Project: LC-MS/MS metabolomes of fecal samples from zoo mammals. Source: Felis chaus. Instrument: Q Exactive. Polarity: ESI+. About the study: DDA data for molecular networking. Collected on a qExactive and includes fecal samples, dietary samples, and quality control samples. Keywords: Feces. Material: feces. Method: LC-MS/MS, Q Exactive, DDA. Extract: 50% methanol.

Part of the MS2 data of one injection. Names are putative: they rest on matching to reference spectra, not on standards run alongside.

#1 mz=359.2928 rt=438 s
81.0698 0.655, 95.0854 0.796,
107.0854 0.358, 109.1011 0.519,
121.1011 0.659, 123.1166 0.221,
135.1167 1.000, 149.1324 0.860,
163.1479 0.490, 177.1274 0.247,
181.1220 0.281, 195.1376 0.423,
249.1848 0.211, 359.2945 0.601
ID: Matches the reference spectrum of Lithocholic acid. Formula C24H40O3, ion [M+H-H2O]+, structure CC(CCC(=O)O)C1CCC2C3CCC4CC(O)CCC4(C)C3CCC12C.
Peaks: m/z 81.0698 C6H9+ | m/z 95.0854 C7H11+ | m/z 107.0854 C8H11+ | m/z 109.1011 C8H13+ | m/z 121.1011 C9H13+ | m/z 123.1166 C9H15+ | m/z 135.1167 C10H15+ | m/z 149.1324 C11H17+ | m/z 163.1479 C12H19+ | m/z 177.1274 C12H17O+ | m/z 181.1220 C11H17O2+ | m/z 195.1376 C12H19O2+ | m/z 249.1848 C16H25O2+ | m/z 359.2945 C24H39O2+ (precursor)

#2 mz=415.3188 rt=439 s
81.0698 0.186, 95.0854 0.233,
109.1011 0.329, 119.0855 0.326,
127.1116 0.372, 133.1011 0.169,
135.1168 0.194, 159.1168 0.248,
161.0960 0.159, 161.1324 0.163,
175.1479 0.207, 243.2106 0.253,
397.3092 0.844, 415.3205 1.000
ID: The ion is C27H43O3+. (p = 0.99).
Peaks: m/z 81.0698 C6H9+ | m/z 95.0854 C7H11+ | m/z 109.1011 C8H13+ | m/z 119.0855 C9H11+ | m/z 127.1116 C8H15O+ | m/z 133.1011 C10H13+ | m/z 135.1168 C10H15+ | m/z 159.1168 C12H15+ | m/z 161.0960 C11H13O+ | m/z 161.1324 C12H17+ | m/z 175.1479 C13H19+ | m/z 243.2106 C18H27+ | m/z 397.3092 C27H41O2+ | m/z 415.3205 C27H43O3+ (precursor)

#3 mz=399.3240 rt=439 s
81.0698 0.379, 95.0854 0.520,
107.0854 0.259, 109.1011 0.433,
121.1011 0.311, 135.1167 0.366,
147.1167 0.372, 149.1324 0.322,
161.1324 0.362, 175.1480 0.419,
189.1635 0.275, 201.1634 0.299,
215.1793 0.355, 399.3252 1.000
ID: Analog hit: ChenoDeoxyCholic acid | CC(CCC(=O)O)C1CCC2C3C(O)CC4CC(O)CCC4(C)C3CCC12C | [M+H-2H2O]+ | delta +42.0470 | +C3H6. Ion formula C27H43O2+.
Peaks: m/z 81.0698 C6H9+ | m/z 95.0854 C7H11+ | m/z 107.0854 C8H11+ | m/z 109.1011 C8H13+ | m/z 121.1011 C9H13+ | m/z 135.1167 C10H15+ | m/z 147.1167 C11H15+ | m/z 149.1324 C11H17+ | m/z 161.1324 C12H17+ | m/z 175.1480 C13H19+ | m/z 189.1635 C14H21+ | m/z 201.1634 C15H21+ | m/z 215.1793 C16H23+ | m/z 399.3252 C27H43O2+ (precursor)

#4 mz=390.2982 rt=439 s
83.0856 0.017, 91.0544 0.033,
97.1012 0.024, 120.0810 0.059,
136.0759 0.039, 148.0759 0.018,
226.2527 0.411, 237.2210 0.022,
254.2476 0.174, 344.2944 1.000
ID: Ion C24H40NO3+, likely [M+H]+ of C24H39NO3; structure open. (p = 0.96).
Peaks: m/z 120.0810 C8H10N+ | m/z 226.2527 C15H32N+ | m/z 254.2476 C16H32NO+ | m/z 344.2944 C23H38NO+
Chance of each structure for C24H39NO3 [M+H]+: CCCCCCCCCCCCCCC(NC(=O)Cc1ccccc1)C(=O)O (in silico) (18%) | other (82%)

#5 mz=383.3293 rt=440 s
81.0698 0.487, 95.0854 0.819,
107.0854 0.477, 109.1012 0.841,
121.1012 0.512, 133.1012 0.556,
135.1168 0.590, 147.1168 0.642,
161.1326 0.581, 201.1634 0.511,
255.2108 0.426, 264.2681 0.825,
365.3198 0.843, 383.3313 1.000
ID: The ion is C27H43O+. (p = 1.00).
Peaks: m/z 81.0698 C6H9+ | m/z 95.0854 C7H11+ | m/z 107.0854 C8H11+ | m/z 109.1012 C8H13+ | m/z 121.1012 C9H13+ | m/z 133.1012 C10H13+ | m/z 135.1168 C10H15+ | m/z 147.1168 C11H15+ | m/z 161.1326 C12H17+ | m/z 201.1634 C15H21+ | m/z 255.2108 C19H27+ | m/z 365.3198 C27H41+ | m/z 383.3313 C27H43O+ (precursor)

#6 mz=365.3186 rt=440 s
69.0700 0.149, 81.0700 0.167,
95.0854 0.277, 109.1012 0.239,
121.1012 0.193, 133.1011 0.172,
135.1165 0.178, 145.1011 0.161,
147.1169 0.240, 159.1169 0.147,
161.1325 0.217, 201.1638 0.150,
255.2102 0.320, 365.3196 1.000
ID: The ion is C27H41+. (p = 0.99).
Peaks: m/z 69.0700 C5H9+ | m/z 81.0700 C6H9+ | m/z 95.0854 C7H11+ | m/z 109.1012 C8H13+ | m/z 121.1012 C9H13+ | m/z 133.1011 C10H13+ | m/z 135.1165 C10H15+ | m/z 145.1011 C11H13+ | m/z 147.1169 C11H15+ | m/z 159.1169 C12H15+ | m/z 161.1325 C12H17+ | m/z 201.1638 C15H21+ | m/z 255.2102 C19H27+ | m/z 365.3196 C27H41+ (precursor)

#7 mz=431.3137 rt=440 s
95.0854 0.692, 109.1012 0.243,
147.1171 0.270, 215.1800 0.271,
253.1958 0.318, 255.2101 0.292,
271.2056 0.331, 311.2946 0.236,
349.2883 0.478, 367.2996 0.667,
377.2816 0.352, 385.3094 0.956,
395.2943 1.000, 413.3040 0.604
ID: The ion is C27H43O4+. Likely class: Steroids and steroid derivatives. (p = 1.00).
Peaks: m/z 95.0854 C7H11+ | m/z 109.1012 C8H13+ | m/z 147.1171 C11H15+ | m/z 215.1800 C16H23+ | m/z 253.1958 C19H25+ | m/z 255.2101 C19H27+ | m/z 271.2056 C19H27O+ | m/z 311.2946 C20H39O2+ | m/z 349.2883 C26H37+ | m/z 367.2996 C26H39O+ | m/z 385.3094 C26H41O2+ | m/z 395.2943 C27H39O2+ | m/z 413.3040 C27H41O3+

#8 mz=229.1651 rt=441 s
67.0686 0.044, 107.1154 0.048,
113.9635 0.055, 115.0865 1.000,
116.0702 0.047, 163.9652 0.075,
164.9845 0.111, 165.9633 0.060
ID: The ion is C10H21N4O2+. (p = 0.99).
Peaks: m/z 115.0865 C5H11N2O+ | m/z 116.0702 C5H10NO2+

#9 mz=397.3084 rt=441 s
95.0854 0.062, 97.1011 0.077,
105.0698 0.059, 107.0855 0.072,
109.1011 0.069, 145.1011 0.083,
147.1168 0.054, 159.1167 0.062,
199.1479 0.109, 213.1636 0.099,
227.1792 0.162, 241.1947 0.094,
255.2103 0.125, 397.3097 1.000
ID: The ion is C27H41O2+. (p = 1.00).
Peaks: m/z 95.0854 C7H11+ | m/z 97.1011 C7H13+ | m/z 105.0698 C8H9+ | m/z 107.0855 C8H11+ | m/z 109.1011 C8H13+ | m/z 145.1011 C11H13+ | m/z 147.1168 C11H15+ | m/z 159.1167 C12H15+ | m/z 199.1479 C15H19+ | m/z 213.1636 C16H21+ | m/z 227.1792 C17H23+ | m/z 241.1947 C18H25+ | m/z 255.2103 C19H27+ | m/z 397.3097 C27H41O2+ (precursor)

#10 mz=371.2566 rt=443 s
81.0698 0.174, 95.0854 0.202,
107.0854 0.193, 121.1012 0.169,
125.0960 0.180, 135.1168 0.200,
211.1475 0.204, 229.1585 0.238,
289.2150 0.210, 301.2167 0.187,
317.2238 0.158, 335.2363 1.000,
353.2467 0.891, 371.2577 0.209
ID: The ion is C24H35O3+. May be an in-source fragment. (p = 1.00).
Peaks: m/z 81.0698 C6H9+ | m/z 95.0854 C7H11+ | m/z 107.0854 C8H11+ | m/z 121.1012 C9H13+ | m/z 125.0960 C8H13O+ | m/z 135.1168 C10H15+ | m/z 211.1475 C16H19+ | m/z 229.1585 C16H21O+ | m/z 289.2150 C19H29O2+ | m/z 301.2167 C20H29O2+ | m/z 335.2363 C24H31O+ | m/z 353.2467 C24H33O2+ | m/z 371.2577 C24H35O3+ (precursor)

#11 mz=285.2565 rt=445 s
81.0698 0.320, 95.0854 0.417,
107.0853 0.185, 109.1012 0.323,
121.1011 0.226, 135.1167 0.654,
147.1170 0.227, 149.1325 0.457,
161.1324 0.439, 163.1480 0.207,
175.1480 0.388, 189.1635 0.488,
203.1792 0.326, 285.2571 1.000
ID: The ion is C21H33+. (p = 1.00).
Peaks: m/z 81.0698 C6H9+ | m/z 95.0854 C7H11+ | m/z 107.0853 C8H11+ | m/z 109.1012 C8H13+ | m/z 121.1011 C9H13+ | m/z 135.1167 C10H15+ | m/z 147.1170 C11H15+ | m/z 149.1325 C11H17+ | m/z 161.1324 C12H17+ | m/z 163.1480 C12H19+ | m/z 175.1480 C13H19+ | m/z 189.1635 C14H21+ | m/z 203.1792 C15H23+ | m/z 285.2571 C21H33+ (precursor)
Chance of each structure: pregnanediol, CC(O)C1CCC2C3CCC4CC(O)CCC4(C)C3CCC12C as [M+H-2H2O]+ (25%) | 5alpha-pregnene-3beta-ol, C=CC1CCC2C3CCC4CC(O)CCC4(C)C3CCC12C as [M+H-H2O]+ (4%) | other (71%)

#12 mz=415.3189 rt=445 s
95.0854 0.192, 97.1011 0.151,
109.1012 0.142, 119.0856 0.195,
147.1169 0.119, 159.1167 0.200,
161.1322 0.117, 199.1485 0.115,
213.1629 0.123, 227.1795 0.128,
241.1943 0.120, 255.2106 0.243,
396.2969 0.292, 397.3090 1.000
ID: The ion is C27H43O3+. (p = 1.00).
Peaks: m/z 95.0854 C7H11+ | m/z 97.1011 C7H13+ | m/z 109.1012 C8H13+ | m/z 119.0856 C9H11+ | m/z 147.1169 C11H15+ | m/z 159.1167 C12H15+ | m/z 161.1322 C12H17+ | m/z 199.1485 C15H19+ | m/z 213.1629 C16H21+ | m/z 227.1795 C17H23+ | m/z 241.1943 C18H25+ | m/z 255.2106 C19H27+ | m/z 397.3090 C27H41O2+

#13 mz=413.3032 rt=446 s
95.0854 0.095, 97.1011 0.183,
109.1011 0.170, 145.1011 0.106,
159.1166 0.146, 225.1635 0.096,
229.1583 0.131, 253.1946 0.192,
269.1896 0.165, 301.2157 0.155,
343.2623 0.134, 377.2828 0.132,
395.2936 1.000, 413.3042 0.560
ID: The ion is C27H41O3+. Likely class: Steroids and steroid derivatives. (p = 1.00).
Peaks: m/z 95.0854 C7H11+ | m/z 97.1011 C7H13+ | m/z 109.1011 C8H13+ | m/z 145.1011 C11H13+ | m/z 159.1166 C12H15+ | m/z 225.1635 C17H21+ | m/z 229.1583 C16H21O+ | m/z 253.1946 C19H25+ | m/z 269.1896 C19H25O+ | m/z 301.2157 C20H29O2+ | m/z 343.2623 C23H35O2+ | m/z 377.2828 C27H37O+ | m/z 395.2936 C27H39O2+ | m/z 413.3042 C27H41O3+ (precursor)

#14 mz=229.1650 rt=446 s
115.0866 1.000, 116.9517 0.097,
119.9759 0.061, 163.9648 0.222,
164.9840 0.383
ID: The ion is C10H21N4O2+. (p = 0.99).
Peaks: m/z 115.0866 C5H11N2O+

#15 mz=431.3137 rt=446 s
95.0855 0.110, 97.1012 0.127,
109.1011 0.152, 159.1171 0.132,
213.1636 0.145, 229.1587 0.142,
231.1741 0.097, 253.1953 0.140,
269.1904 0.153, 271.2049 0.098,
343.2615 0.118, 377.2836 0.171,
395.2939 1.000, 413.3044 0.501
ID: The ion is C27H43O4+. (p = 0.99).
Peaks: m/z 95.0855 C7H11+ | m/z 97.1012 C7H13+ | m/z 109.1011 C8H13+ | m/z 159.1171 C12H15+ | m/z 213.1636 C16H21+ | m/z 229.1587 C16H21O+ | m/z 231.1741 C16H23O+ | m/z 253.1953 C19H25+ | m/z 269.1904 C19H25O+ | m/z 271.2049 C19H27O+ | m/z 377.2836 C27H37O+ | m/z 395.2939 C27H39O2+ | m/z 413.3044 C27H41O3+

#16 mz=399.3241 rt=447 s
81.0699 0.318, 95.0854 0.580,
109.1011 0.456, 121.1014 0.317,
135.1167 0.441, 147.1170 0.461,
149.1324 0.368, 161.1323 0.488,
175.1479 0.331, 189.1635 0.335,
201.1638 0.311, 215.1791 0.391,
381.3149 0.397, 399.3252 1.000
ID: The ion is C27H43O2+. May be an in-source fragment. (p = 1.00).
Peaks: m/z 81.0699 C6H9+ | m/z 95.0854 C7H11+ | m/z 109.1011 C8H13+ | m/z 121.1014 C9H13+ | m/z 135.1167 C10H15+ | m/z 147.1170 C11H15+ | m/z 149.1324 C11H17+ | m/z 161.1323 C12H17+ | m/z 175.1479 C13H19+ | m/z 189.1635 C14H21+ | m/z 201.1638 C15H21+ | m/z 215.1791 C16H23+ | m/z 381.3149 C27H41O+ | m/z 399.3252 C27H43O2+ (precursor)

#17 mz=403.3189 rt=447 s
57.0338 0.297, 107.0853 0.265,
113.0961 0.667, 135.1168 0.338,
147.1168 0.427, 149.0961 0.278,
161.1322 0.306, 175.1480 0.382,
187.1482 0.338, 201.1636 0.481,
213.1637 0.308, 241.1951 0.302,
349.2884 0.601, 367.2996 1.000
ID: The ion is C26H43O3+. Likely class: Steroids and steroid derivatives. (p = 1.00).
Peaks: m/z 57.0338 C3H5O+ | m/z 107.0853 C8H11+ | m/z 113.0961 C7H13O+ | m/z 135.1168 C10H15+ | m/z 147.1168 C11H15+ | m/z 149.0961 C10H13O+ | m/z 161.1322 C12H17+ | m/z 175.1480 C13H19+ | m/z 187.1482 C14H19+ | m/z 201.1636 C15H21+ | m/z 213.1637 C16H21+ | m/z 241.1951 C18H25+ | m/z 349.2884 C26H37+ | m/z 367.2996 C26H39O+

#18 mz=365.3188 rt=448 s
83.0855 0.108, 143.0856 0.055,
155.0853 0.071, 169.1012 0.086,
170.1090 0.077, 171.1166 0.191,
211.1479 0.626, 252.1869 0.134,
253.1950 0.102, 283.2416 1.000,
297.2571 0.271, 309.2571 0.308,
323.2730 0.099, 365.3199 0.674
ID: Ion formula probably C27H41+. (p = 0.75).
Peaks: m/z 83.0855 C6H11+ | m/z 143.0856 C11H11+ | m/z 155.0853 C12H11+ | m/z 169.1012 C13H13+ | m/z 171.1166 C13H15+ | m/z 211.1479 C16H19+ | m/z 252.1869 C19H24+• | m/z 253.1950 C19H25+ | m/z 283.2416 C21H31+ | m/z 297.2571 C22H33+ | m/z 309.2571 C23H33+ | m/z 323.2730 C24H35+ | m/z 365.3199 C27H41+ (precursor)

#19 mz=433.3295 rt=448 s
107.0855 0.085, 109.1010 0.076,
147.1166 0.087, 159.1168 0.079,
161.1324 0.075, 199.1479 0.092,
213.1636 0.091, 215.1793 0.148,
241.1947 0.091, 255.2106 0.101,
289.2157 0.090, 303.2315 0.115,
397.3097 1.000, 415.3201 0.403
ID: The ion is C27H45O4+. Likely class: Steroids and steroid derivatives. (p = 1.00).
Peaks: m/z 107.0855 C8H11+ | m/z 109.1010 C8H13+ | m/z 147.1166 C11H15+ | m/z 159.1168 C12H15+ | m/z 161.1324 C12H17+ | m/z 199.1479 C15H19+ | m/z 213.1636 C16H21+ | m/z 215.1793 C16H23+ | m/z 241.1947 C18H25+ | m/z 255.2106 C19H27+ | m/z 289.2157 C19H29O2+ | m/z 303.2315 C20H31O2+ | m/z 397.3097 C27H41O2+ | m/z 415.3201 C27H43O3+

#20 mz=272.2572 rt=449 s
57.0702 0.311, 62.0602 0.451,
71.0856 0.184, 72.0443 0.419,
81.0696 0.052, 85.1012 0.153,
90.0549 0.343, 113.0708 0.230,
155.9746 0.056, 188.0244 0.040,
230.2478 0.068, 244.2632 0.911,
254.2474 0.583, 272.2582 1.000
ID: Level 3: NAE 14:0 | C16H33NO2 | [M+H]+.
Peaks: m/z 57.0702 C4H9+ | m/z 62.0602 C2H8NO+ | m/z 71.0856 C5H11+ | m/z 72.0443 C3H6NO+ | m/z 81.0696 C6H9+ | m/z 85.1012 C6H13+ | m/z 90.0549 C3H8NO2+ | m/z 230.2478 C14H32NO+ | m/z 244.2632 C15H34NO+ | m/z 254.2474 C16H32NO+ | m/z 272.2582 C16H34NO2+ (precursor)
